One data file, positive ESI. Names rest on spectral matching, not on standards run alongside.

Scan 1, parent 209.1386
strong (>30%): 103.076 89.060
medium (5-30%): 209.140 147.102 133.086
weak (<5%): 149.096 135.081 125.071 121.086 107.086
The ion is C9H21O5+. RT 172 s.
Peaks: 89.060 = C4H9O2+ | 103.076 = C5H11O2+ | 133.086 = C6H13O3+ (C3H8O2 lost) | 147.102 = C7H15O3+ (C2H6O2 lost) | 209.140 = C9H21O5+ precursor

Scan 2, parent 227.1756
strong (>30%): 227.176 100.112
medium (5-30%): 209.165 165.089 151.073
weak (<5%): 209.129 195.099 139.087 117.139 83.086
The ion is C12H23N2O2+. RT 173 s.
Peaks: 83.086 = C6H11+ | 100.112 = C6H14N+ | 209.165 = C12H21N2O+ (H2O lost) | 227.176 = C12H23N2O2+ precursor

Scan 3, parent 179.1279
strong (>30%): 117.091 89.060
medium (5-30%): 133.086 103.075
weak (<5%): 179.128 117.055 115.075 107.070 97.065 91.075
The ion is C8H19O4+. RT 174 s.
Peaks: 89.060 = C4H9O2+ (C4H10O2 lost) | 103.075 = C5H11O2+ (C3H8O2 lost) | 117.091 = C6H13O2+ (C2H6O2 lost) | 133.086 = C6H13O3+ (C2H6O lost) | 179.128 = C8H19O4+ precursor

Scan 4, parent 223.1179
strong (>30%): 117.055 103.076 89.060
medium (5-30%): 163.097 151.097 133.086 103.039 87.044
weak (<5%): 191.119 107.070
Ion C9H19O6+, likely [M+H]+ of C9H18O6; structure open. Class: Carboxylic acids and derivatives. RT 176 s.
Peaks: 87.044 = C4H7O2+ | 89.060 = C4H9O2+ | 103.039 = C4H7O3+ | 103.076 = C5H11O2+ | 117.055 = C5H9O3+ | 133.086 = C6H13O3+ (C3H6O3 lost) | 151.097 = C6H15O4+ (C3H4O2 lost) | 163.097 = C7H15O4+ (C2H4O2 lost)

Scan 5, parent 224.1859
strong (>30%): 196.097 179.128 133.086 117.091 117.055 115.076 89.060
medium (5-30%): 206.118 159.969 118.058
Ion C10H26NO4+, likely [M+NH4]+ of C10H22O4; structure open. RT 176 s.
Peaks: 89.060 = C4H9O2+ | 115.076 = C6H11O2+ | 117.055 = C5H9O3+ | 117.091 = C6H13O2+ | 179.128 = C8H19O4+ (C2H7N lost)

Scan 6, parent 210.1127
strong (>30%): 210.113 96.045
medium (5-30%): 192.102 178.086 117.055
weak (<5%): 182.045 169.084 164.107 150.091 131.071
The ion is C11H16NO3+. RT 178 s.
Peaks: 96.045 = C5H6NO+ | 117.055 = C5H9O3+ (C6H7N lost) | 131.071 = C6H11O3+ (C5H5N lost) | 150.091 = C9H12NO+ (C2H4O2 lost) | 164.107 = C10H14NO+ (CH2O2 lost) | 178.086 = C10H12NO2+ (CH4O lost) | 192.102 = C11H14NO2+ (H2O lost) | 210.113 = C11H16NO3+ precursor

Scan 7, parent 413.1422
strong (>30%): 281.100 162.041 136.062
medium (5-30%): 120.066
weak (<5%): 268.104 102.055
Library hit: N6-Threonylcarbamoyladenosine; C15H20N6O8; [M+H]+; CC(O)C(NC(=O)Nc1ncnc2c1ncn2C1OC(CO)C(O)C1O)C(=O)O. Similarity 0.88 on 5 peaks. RT 178 s.
Peaks: 102.055 = C4H8NO2+ | 120.066 = C4H10NO3+ (*NC(C(=O)O)C(C)O) | 136.062 = C5H6N5+ protonated adenine | 162.041 = C6H4N5O+ | 281.100 = C10H13N6O4+ (*n1cnc2c(NC(=O)NC(C(=O)O)C(C)O)ncnc21)

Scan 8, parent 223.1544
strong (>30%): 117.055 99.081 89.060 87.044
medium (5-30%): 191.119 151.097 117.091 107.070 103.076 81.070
Ion C10H23O5+, likely [M+H]+ of C10H22O5; structure open. RT 179 s.
Peaks: 81.070 = C6H9+ | 87.044 = C4H7O2+ | 89.060 = C4H9O2+ | 99.081 = C6H11O+ | 103.076 = C5H11O2+ | 107.070 = C4H11O3+ | 117.055 = C5H9O3+ | 117.091 = C6H13O2+ | 151.097 = C6H15O4+ (C4H8O lost)

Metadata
Source given for the study: environmental samples
Mass spectrometer: Q Exactive
Material: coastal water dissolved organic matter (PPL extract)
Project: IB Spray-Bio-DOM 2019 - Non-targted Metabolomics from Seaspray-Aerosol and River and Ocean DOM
